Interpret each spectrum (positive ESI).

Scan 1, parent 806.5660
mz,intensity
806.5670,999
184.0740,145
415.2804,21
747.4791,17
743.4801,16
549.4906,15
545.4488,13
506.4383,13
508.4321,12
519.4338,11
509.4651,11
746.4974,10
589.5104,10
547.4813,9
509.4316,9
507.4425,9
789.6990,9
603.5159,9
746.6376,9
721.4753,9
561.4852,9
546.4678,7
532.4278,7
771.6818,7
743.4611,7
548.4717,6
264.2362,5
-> Lipid: PC 38:6 (C46H80NO8P, [M+H]+). tR 9.7 min.
Assigned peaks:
  m/z 806.5670 precursor
  m/z 561.4852 C36H65O4+
  m/z 549.4906 C35H65O4+
  m/z 507.4425 C32H59O4+
  m/z 506.4383 C35H56NO+
  m/z 415.2804 C19H44O7P+
  m/z 184.0740 C5H15NO4P+

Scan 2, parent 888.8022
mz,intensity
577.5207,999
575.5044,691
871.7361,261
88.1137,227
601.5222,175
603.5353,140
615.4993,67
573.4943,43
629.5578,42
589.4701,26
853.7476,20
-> Composition C56H106NO6+; not identified further. tR 9.9 min.
Assigned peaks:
  m/z 603.5353 C39H71O4+
  m/z 601.5222 C39H69O4+
  m/z 577.5207 C37H69O4+
  m/z 575.5044 C37H67O4+

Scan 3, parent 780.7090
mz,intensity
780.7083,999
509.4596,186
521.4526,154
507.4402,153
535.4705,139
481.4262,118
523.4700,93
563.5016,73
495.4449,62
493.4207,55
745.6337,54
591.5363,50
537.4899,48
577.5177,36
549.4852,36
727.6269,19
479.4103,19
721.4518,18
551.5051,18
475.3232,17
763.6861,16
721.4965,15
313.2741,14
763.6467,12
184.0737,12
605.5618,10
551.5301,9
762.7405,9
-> [M+NH4]+ of TG 45:1, C48H90O6 (rule-based lipid annotation). tR 9.9 min.
Assigned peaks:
  m/z 780.7083 precursor
  m/z 763.6861 C48H91O6+ loss of NH3
  m/z 591.5363 C38H71O4+
  m/z 577.5177 C37H69O4+
  m/z 563.5016 C36H67O4+
  m/z 551.5051 C35H67O4+
  m/z 549.4852 C35H65O4+
  m/z 537.4899 C34H65O4+
  m/z 535.4705 C34H63O4+
  m/z 523.4700 C33H63O4+
  m/z 509.4596 C32H61O4+
  m/z 507.4402 C32H59O4+
  m/z 495.4449 C31H59O4+
  m/z 481.4262 C30H57O4+
  m/z 479.4103 C30H55O4+
  m/z 313.2741 C19H37O3+

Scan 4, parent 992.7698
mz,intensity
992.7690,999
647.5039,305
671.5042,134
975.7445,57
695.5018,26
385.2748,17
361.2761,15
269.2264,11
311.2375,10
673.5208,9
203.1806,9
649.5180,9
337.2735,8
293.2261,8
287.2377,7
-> Lipid: TG 62:14 (C65H98O6, [M+NH4]+). tR 9.8 min.
Assigned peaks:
  m/z 992.7690 precursor
  m/z 975.7445 C65H99O6+ loss of NH3
  m/z 695.5018 C47H67O4+
  m/z 671.5042 C45H67O4+
  m/z 647.5039 C43H67O4+
  m/z 385.2748 C25H37O3+
  m/z 361.2761 C23H37O3+

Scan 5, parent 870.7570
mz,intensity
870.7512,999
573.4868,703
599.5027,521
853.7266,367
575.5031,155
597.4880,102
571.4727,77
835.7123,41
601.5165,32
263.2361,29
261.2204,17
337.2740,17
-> Lipid: TG 52:5 (C55H96O6, [M+NH4]+). tR 10.0 min.
Assigned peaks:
  m/z 870.7512 precursor
  m/z 853.7266 C55H97O6+ loss of NH3
  m/z 835.7123 C55H95O5+ loss of H2O + NH3
  m/z 601.5165 C39H69O4+
  m/z 599.5027 C39H67O4+
  m/z 597.4880 C39H65O4+
  m/z 575.5031 C37H67O4+
  m/z 573.4868 C37H65O4+
  m/z 571.4727 C37H63O4+
  m/z 263.2361 C18H31O+

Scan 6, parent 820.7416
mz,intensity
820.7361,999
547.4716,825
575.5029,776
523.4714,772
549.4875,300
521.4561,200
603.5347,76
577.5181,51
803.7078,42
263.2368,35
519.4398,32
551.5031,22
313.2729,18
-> Lipid: TG 48:2 (C51H94O6, [M+NH4]+). tR 10.1 min.
Assigned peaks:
  m/z 820.7361 precursor
  m/z 803.7078 C51H95O6+ loss of NH3
  m/z 603.5347 C39H71O4+
  m/z 577.5181 C37H69O4+
  m/z 575.5029 C37H67O4+
  m/z 549.4875 C35H65O4+
  m/z 547.4716 C35H63O4+
  m/z 523.4714 C33H63O4+
  m/z 521.4561 C33H61O4+
  m/z 263.2368 C18H31O+

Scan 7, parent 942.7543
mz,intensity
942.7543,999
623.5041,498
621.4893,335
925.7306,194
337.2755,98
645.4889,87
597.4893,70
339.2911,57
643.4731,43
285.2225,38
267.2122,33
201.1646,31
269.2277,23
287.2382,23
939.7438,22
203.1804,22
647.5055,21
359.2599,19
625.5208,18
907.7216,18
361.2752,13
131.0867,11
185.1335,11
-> Level 3: TG 58:11 | C61H96O6 | [M+NH4]+. Sum composition; the individual chains are not resolved. tR 9.8 min.
Assigned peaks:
  m/z 942.7543 precursor
  m/z 925.7306 C61H97O6+ loss of NH3
  m/z 647.5055 C43H67O4+
  m/z 645.4889 C43H65O4+
  m/z 643.4731 C43H63O4+
  m/z 623.5041 C41H67O4+
  m/z 621.4893 C41H65O4+
  m/z 597.4893 C39H65O4+
  m/z 339.2911 C21H39O3+
  m/z 337.2755 C21H37O3+
  m/z 287.2382 C20H31O+
  m/z 285.2225 C20H29O+
  m/z 269.2277 C20H29+
  m/z 267.2122 C20H27+
  m/z 203.1804 C15H23+
  m/z 201.1646 C15H21+

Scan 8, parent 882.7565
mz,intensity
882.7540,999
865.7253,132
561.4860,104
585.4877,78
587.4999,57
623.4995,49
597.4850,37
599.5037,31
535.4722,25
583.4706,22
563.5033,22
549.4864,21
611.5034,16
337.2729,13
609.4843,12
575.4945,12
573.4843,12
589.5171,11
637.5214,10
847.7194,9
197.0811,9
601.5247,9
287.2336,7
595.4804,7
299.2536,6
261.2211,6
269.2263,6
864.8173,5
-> [M+NH4]+ of TG 53:6, C56H96O6 (rule-based lipid annotation). Sum composition; the individual chains are not resolved. tR 10.0 min.
Assigned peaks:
  m/z 882.7540 precursor
  m/z 865.7253 C56H97O6+ loss of NH3
  m/z 847.7194 C56H95O5+ loss of H2O + NH3
  m/z 637.5214 C42H69O4+
  m/z 611.5034 C40H67O4+
  m/z 609.4843 C40H65O4+
  m/z 599.5037 C39H67O4+
  m/z 597.4850 C39H65O4+
  m/z 589.5171 C38H69O4+
  m/z 587.4999 C38H67O4+
  m/z 585.4877 C38H65O4+
  m/z 583.4706 C38H63O4+
  m/z 573.4843 C37H65O4+
  m/z 563.5033 C36H67O4+
  m/z 561.4860 C36H65O4+
  m/z 549.4864 C35H65O4+
  m/z 535.4722 C34H63O4+
  m/z 337.2729 C21H37O3+
  m/z 269.2263 C20H29+
  m/z 261.2211 C18H29O+
  m/z 197.0811 C10H13O4+

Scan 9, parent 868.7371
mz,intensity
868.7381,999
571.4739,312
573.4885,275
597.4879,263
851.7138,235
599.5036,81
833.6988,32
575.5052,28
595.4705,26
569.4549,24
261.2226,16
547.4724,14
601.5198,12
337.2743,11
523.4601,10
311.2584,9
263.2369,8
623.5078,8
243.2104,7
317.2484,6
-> Level 3: TG 52:6 | C55H94O6 | [M+NH4]+. Sum composition; the individual chains are not resolved. tR 9.8 min.
Assigned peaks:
  m/z 868.7381 precursor
  m/z 851.7138 C55H95O6+ loss of NH3
  m/z 833.6988 C55H93O5+ loss of H2O + NH3
  m/z 599.5036 C39H67O4+
  m/z 597.4879 C39H65O4+
  m/z 595.4705 C39H63O4+
  m/z 575.5052 C37H67O4+
  m/z 573.4885 C37H65O4+
  m/z 571.4739 C37H63O4+
  m/z 569.4549 C37H61O4+
  m/z 547.4724 C35H63O4+
  m/z 261.2226 C18H29O+

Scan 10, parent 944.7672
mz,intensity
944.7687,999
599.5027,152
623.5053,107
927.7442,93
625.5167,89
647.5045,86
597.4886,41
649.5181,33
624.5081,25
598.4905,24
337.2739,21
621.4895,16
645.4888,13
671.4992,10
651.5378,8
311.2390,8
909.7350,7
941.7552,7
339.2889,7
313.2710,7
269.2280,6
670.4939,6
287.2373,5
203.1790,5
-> Lipid: TG 58:10 (C61H98O6, [M+NH4]+). tR 9.8 min.
Assigned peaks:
  m/z 944.7687 precursor
  m/z 927.7442 C61H99O6+ loss of NH3
  m/z 909.7350 C61H97O5+ loss of H2O + NH3
  m/z 651.5378 C43H71O4+
  m/z 649.5181 C43H69O4+
  m/z 647.5045 C43H67O4+
  m/z 645.4888 C43H65O4+
  m/z 625.5167 C41H69O4+
  m/z 623.5053 C41H67O4+
  m/z 621.4895 C41H65O4+
  m/z 599.5027 C39H67O4+
  m/z 597.4886 C39H65O4+
  m/z 339.2889 C21H39O3+
  m/z 337.2739 C21H37O3+
  m/z 311.2390 C22H31O+
  m/z 269.2280 C20H29+

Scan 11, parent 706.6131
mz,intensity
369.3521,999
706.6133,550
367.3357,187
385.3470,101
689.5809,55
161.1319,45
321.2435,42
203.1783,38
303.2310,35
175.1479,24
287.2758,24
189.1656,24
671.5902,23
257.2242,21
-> Lipid CE 20:4;O (C47H76O3, [M+NH4]+); chains and positions are not fixed. tR 9.8 min.
Assigned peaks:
  m/z 706.6133 precursor
  m/z 385.3470 C27H45O+
  m/z 369.3521 C27H45+
  m/z 367.3357 C27H43+
  m/z 321.2435 C20H33O3+
  m/z 161.1319 C12H17+

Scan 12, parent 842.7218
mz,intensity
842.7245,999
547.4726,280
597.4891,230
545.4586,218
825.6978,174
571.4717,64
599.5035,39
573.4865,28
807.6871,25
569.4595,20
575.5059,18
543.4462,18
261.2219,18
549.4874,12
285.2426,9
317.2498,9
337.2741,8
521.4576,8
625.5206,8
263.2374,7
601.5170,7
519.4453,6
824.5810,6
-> Level 3: TG 50:5 | C53H92O6 | [M+NH4]+. Sum composition; the individual chains are not resolved. tR 9.7 min.
Assigned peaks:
  m/z 842.7245 precursor
  m/z 825.6978 C53H93O6+ loss of NH3
  m/z 807.6871 C53H91O5+ loss of H2O + NH3
  m/z 599.5035 C39H67O4+
  m/z 597.4891 C39H65O4+
  m/z 575.5059 C37H67O4+
  m/z 573.4865 C37H65O4+
  m/z 571.4717 C37H63O4+
  m/z 569.4595 C37H61O4+
  m/z 549.4874 C35H65O4+
  m/z 547.4726 C35H63O4+
  m/z 545.4586 C35H61O4+
  m/z 261.2219 C18H29O+

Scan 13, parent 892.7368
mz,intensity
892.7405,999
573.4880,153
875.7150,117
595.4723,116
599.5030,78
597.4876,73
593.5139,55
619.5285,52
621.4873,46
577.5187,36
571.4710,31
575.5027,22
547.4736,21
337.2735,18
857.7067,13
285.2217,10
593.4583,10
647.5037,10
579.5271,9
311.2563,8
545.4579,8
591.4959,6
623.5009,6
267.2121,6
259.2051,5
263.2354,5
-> [M+NH4]+ of TG 54:8, C57H94O6 (rule-based lipid annotation). tR 9.7 min.
Assigned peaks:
  m/z 892.7405 precursor
  m/z 875.7150 C57H95O6+ loss of NH3
  m/z 857.7067 C57H93O5+ loss of H2O + NH3
  m/z 647.5037 C43H67O4+
  m/z 621.4873 C41H65O4+
  m/z 619.5285 C39H71O5+
  m/z 599.5030 C39H67O4+
  m/z 597.4876 C39H65O4+
  m/z 595.4723 C39H63O4+
  m/z 593.5139 C37H69O5+
  m/z 593.4583 C39H61O4+
  m/z 591.4959 C37H67O5+
  m/z 577.5187 C37H69O4+
  m/z 575.5027 C37H67O4+
  m/z 573.4880 C37H65O4+
  m/z 571.4710 C37H63O4+
  m/z 547.4736 C35H63O4+
  m/z 545.4579 C35H61O4+
  m/z 337.2735 C21H37O3+
  m/z 311.2563 C19H35O3+
  m/z 285.2217 C20H29O+

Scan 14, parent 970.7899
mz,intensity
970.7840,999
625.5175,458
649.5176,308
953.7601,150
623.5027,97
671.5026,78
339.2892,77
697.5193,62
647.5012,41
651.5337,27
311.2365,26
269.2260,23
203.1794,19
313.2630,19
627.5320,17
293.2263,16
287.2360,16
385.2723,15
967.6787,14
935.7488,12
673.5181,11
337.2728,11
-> triacylglycerol; TG 60:11; C63H100O6; [M+NH4]+. tR 10.1 min.
Assigned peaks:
  m/z 970.7840 precursor
  m/z 953.7601 C63H101O6+ loss of NH3
  m/z 697.5193 C47H69O4+
  m/z 671.5026 C45H67O4+
  m/z 651.5337 C43H71O4+
  m/z 649.5176 C43H69O4+
  m/z 647.5012 C43H67O4+
  m/z 625.5175 C41H69O4+
  m/z 623.5027 C41H67O4+
  m/z 339.2892 C21H39O3+
  m/z 311.2365 C22H31O+
  m/z 269.2260 C20H29+
  m/z 203.1794 C15H23+

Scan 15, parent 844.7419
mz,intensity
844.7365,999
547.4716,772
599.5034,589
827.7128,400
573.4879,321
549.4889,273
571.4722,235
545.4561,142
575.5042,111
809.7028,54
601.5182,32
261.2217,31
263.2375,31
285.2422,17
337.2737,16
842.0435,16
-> triacylglycerol; TG 50:4; C53H94O6; [M+NH4]+. Sum composition; the individual chains are not resolved. tR 9.9 min.
Assigned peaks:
  m/z 844.7365 precursor
  m/z 827.7128 C53H95O6+ loss of NH3
  m/z 809.7028 C53H93O5+ loss of H2O + NH3
  m/z 601.5182 C39H69O4+
  m/z 599.5034 C39H67O4+
  m/z 575.5042 C37H67O4+
  m/z 573.4879 C37H65O4+
  m/z 571.4722 C37H63O4+
  m/z 549.4889 C35H65O4+
  m/z 547.4716 C35H63O4+
  m/z 545.4561 C35H61O4+

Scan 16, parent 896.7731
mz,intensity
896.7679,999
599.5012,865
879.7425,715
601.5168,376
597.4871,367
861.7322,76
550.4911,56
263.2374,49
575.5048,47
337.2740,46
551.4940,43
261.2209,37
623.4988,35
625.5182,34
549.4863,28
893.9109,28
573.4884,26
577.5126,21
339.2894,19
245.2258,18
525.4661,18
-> triacylglycerol; TG 54:6; C57H98O6; [M+NH4]+. Only the total of carbons and double bonds is known. tR 10.0 min.
Assigned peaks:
  m/z 896.7679 precursor
  m/z 879.7425 C57H99O6+ loss of NH3
  m/z 861.7322 C57H97O5+ loss of H2O + NH3
  m/z 601.5168 C39H69O4+
  m/z 599.5012 C39H67O4+
  m/z 597.4871 C39H65O4+
  m/z 575.5048 C37H67O4+
  m/z 337.2740 C21H37O3+
  m/z 263.2374 C18H31O+
  m/z 261.2209 C18H29O+

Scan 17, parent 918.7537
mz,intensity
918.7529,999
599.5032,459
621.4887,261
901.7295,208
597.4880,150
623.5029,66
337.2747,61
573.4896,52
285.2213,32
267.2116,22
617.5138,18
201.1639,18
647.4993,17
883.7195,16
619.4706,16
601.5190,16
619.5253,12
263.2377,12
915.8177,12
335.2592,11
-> Level 3: TG 56:9 | C59H96O6 | [M+NH4]+. Only the total of carbons and double bonds is known. tR 9.8 min.
Assigned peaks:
  m/z 918.7529 precursor
  m/z 901.7295 C59H97O6+ loss of NH3
  m/z 623.5029 C41H67O4+
  m/z 621.4887 C41H65O4+
  m/z 599.5032 C39H67O4+
  m/z 597.4880 C39H65O4+
  m/z 573.4896 C37H65O4+
  m/z 337.2747 C21H37O3+
  m/z 285.2213 C20H29O+
  m/z 267.2116 C20H27+

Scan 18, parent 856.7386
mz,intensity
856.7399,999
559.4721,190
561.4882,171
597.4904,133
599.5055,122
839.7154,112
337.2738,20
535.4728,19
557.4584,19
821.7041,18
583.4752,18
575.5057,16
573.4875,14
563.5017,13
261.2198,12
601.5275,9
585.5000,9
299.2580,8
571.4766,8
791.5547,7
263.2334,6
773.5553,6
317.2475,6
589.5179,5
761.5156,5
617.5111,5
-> [M+NH4]+ of TG 51:5, C54H94O6 (rule-based lipid annotation). tR 9.9 min.
Assigned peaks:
  m/z 856.7399 precursor
  m/z 839.7154 C54H95O6+ loss of NH3
  m/z 821.7041 C54H93O5+ loss of H2O + NH3
  m/z 599.5055 C39H67O4+
  m/z 597.4904 C39H65O4+
  m/z 583.4752 C38H63O4+
  m/z 575.5057 C37H67O4+
  m/z 573.4875 C37H65O4+
  m/z 571.4766 C37H63O4+
  m/z 563.5017 C36H67O4+
  m/z 561.4882 C36H65O4+
  m/z 559.4721 C36H63O4+
  m/z 557.4584 C36H61O4+
  m/z 535.4728 C34H63O4+
  m/z 337.2738 C21H37O3+
  m/z 299.2580 C18H35O3+
  m/z 261.2198 C18H29O+

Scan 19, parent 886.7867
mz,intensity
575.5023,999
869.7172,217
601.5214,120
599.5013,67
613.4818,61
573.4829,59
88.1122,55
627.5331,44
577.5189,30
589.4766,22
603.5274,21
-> triacylglycerol; TG 53:4; C56H100O6; [M+NH4]+. Only the total of carbons and double bonds is known. tR 9.7 min.
Assigned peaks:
  m/z 627.5331 C41H71O4+
  m/z 601.5214 C39H69O4+
  m/z 599.5013 C39H67O4+
  m/z 575.5023 C37H67O4+
  m/z 88.1122 C5H14N+

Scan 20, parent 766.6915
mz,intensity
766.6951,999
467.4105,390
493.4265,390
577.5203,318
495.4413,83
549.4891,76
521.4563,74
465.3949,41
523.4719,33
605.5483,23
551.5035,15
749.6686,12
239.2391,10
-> Lipid: TG 44:1 (C47H88O6, [M+NH4]+). tR 9.8 min.
Assigned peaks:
  m/z 766.6951 precursor
  m/z 605.5483 C39H73O4+
  m/z 577.5203 C37H69O4+
  m/z 549.4891 C35H65O4+
  m/z 523.4719 C33H63O4+
  m/z 521.4563 C33H61O4+
  m/z 495.4413 C31H59O4+
  m/z 493.4265 C31H57O4+
  m/z 467.4105 C29H55O4+
  m/z 465.3949 C29H53O4+

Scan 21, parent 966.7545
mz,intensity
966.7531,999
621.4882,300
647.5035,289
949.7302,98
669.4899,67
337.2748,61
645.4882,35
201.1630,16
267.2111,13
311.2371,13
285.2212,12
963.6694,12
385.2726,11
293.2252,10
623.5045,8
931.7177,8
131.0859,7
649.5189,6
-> [M+NH4]+ of TG 60:13, C63H96O6 (rule-based lipid annotation). Sum composition; the individual chains are not resolved. tR 9.7 min.
Assigned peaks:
  m/z 966.7531 precursor
  m/z 949.7302 C63H97O6+ loss of NH3
  m/z 669.4899 C45H65O4+
  m/z 647.5035 C43H67O4+
  m/z 645.4882 C43H65O4+
  m/z 621.4882 C41H65O4+
  m/z 337.2748 C21H37O3+
  m/z 311.2371 C22H31O+
  m/z 285.2212 C20H29O+
  m/z 267.2111 C20H27+
  m/z 201.1630 C15H21+

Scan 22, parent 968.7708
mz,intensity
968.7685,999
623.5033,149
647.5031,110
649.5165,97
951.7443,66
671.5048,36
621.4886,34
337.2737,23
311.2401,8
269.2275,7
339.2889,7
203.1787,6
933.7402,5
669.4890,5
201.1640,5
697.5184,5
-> [M+NH4]+ of TG 60:12, C63H98O6 (rule-based lipid annotation). Only the total of carbons and double bonds is known. tR 9.8 min.
Assigned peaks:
  m/z 968.7685 precursor
  m/z 951.7443 C63H99O6+ loss of NH3
  m/z 671.5048 C45H67O4+
  m/z 649.5165 C43H69O4+
  m/z 647.5031 C43H67O4+
  m/z 623.5033 C41H67O4+
  m/z 621.4886 C41H65O4+
  m/z 339.2889 C21H39O3+
  m/z 337.2737 C21H37O3+
  m/z 269.2275 C20H29+
  m/z 203.1787 C15H23+

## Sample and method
Organism or sample type: Rattus norvegicus
Material: plasma
Method: RP LC-QTOF
Project: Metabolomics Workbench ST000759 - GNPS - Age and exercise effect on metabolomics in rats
